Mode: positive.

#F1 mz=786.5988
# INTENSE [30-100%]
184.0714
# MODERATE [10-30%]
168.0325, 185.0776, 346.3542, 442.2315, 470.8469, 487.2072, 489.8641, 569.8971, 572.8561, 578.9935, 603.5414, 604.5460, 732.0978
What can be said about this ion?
PC 36:2, C44H84NO8P, [M+H]+; phosphatidylcholine by its class-specific fragments. RT = 538 s

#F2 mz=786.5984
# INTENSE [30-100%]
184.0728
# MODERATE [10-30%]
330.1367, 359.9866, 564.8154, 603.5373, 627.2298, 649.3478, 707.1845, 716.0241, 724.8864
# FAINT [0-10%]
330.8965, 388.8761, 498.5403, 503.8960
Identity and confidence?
Lipid: PC 36:2 (C44H84NO8P, [M+H]+). RT = 541 s

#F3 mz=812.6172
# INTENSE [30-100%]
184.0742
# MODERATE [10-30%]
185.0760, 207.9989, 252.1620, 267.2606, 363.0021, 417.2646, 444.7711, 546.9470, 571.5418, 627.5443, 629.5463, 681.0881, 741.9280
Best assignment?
Fragments are those of a phosphatidylcholine. Mass fits PC 38:3, C46H86NO8P, as [M+H]+. RT = 552 s.
Peak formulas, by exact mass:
  629.5463 C41H73O4+
  571.5418 C39H71O2+
  207.9989 C5H7NO6P+

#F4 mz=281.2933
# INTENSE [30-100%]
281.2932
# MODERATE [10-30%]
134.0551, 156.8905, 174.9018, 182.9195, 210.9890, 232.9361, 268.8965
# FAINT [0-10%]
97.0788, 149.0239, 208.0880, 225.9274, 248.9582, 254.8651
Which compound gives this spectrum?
No confident match or formula. RT = 553 s

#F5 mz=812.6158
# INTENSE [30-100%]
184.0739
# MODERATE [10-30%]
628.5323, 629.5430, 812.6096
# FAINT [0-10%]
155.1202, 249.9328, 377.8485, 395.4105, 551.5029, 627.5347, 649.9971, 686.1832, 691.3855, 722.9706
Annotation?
Lipid: PC 38:3 (C46H86NO8P, [M+H]+). RT = 587 s.
Peak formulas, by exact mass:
  627.5347 C41H71O4+
  551.5029 C35H67O4+

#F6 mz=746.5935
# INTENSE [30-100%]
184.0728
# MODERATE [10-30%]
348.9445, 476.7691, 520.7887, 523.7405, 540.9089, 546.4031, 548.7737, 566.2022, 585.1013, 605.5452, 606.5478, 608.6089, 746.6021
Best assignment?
No confident match or formula. RT = 606 s

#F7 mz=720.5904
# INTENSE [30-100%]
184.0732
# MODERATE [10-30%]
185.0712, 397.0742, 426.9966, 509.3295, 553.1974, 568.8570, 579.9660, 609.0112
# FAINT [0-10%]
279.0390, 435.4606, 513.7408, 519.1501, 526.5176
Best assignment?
ether phosphatidylcholine; PC O-32:0; C40H82NO7P; [M+H]+. RT = 617 s.
Peak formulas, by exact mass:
  526.5176 C33H68NO3+

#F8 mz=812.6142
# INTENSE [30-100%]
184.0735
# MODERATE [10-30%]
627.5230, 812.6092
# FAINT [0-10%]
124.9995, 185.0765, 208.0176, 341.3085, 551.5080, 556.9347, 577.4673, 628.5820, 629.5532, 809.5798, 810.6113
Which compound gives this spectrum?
Level 3: PC 38:3 | C46H86NO8P | [M+H]+. RT = 620 s.
Peak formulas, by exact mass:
  812.6092 C46H87NO8P+ precursor
  627.5230 C40H69NO4+•
  124.9995 C2H6O4P+

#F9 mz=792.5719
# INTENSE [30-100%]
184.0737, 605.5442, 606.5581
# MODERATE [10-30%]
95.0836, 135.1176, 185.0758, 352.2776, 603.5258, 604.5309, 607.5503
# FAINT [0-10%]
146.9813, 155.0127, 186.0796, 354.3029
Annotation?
Likely formula C42H82NO10P ([M+H]+, ion C42H83NO10P+). Likely class: Glycerophospholipids. (p = 1.00). RT = 732 s.
Peak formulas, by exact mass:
  606.5581 C35H77NO4P+
  604.5309 C38H70NO4+
  135.1176 C10H15+

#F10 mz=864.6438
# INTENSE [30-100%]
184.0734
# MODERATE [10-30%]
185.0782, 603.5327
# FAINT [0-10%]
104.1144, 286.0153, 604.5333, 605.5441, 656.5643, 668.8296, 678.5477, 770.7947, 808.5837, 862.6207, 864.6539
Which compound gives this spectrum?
Lipid: PC 42:5 (C50H90NO8P, [M+H]+). RT = 788 s.
Peak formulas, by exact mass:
  864.6539 C50H91NO8P+ precursor
  808.5837 C46H83NO8P+ (C4H8 lost)
  603.5327 C39H71O4+

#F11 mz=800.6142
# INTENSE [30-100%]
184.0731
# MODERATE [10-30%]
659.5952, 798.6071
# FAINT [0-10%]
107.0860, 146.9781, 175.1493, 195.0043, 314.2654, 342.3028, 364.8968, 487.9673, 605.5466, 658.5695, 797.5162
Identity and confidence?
Composition C45H87NO8P+; not identified further. Likely class: Glycerophospholipids. (p = 0.98). RT = 817 s.
Peak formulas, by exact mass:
  659.5952 C43H79O4+
  605.5466 C39H73O4+
  195.0043 C5H8O6P+
  107.0860 C8H11+

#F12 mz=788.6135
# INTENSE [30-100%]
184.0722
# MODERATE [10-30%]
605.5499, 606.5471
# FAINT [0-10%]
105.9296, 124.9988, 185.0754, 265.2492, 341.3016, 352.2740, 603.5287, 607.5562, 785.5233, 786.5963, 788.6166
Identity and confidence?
PC 36:1, C44H86NO8P, [M+H]+; phosphatidylcholine by its class-specific fragments. RT = 835 s.
Peak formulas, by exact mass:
  788.6166 C44H87NO8P+ precursor
  605.5499 C39H73O4+
  603.5287 C39H71O4+

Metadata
Study organism: Mus musculus
MS platform: maXis
Preparation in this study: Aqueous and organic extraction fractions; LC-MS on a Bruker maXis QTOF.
Project: Mouse dataset
Keywords: Mouse
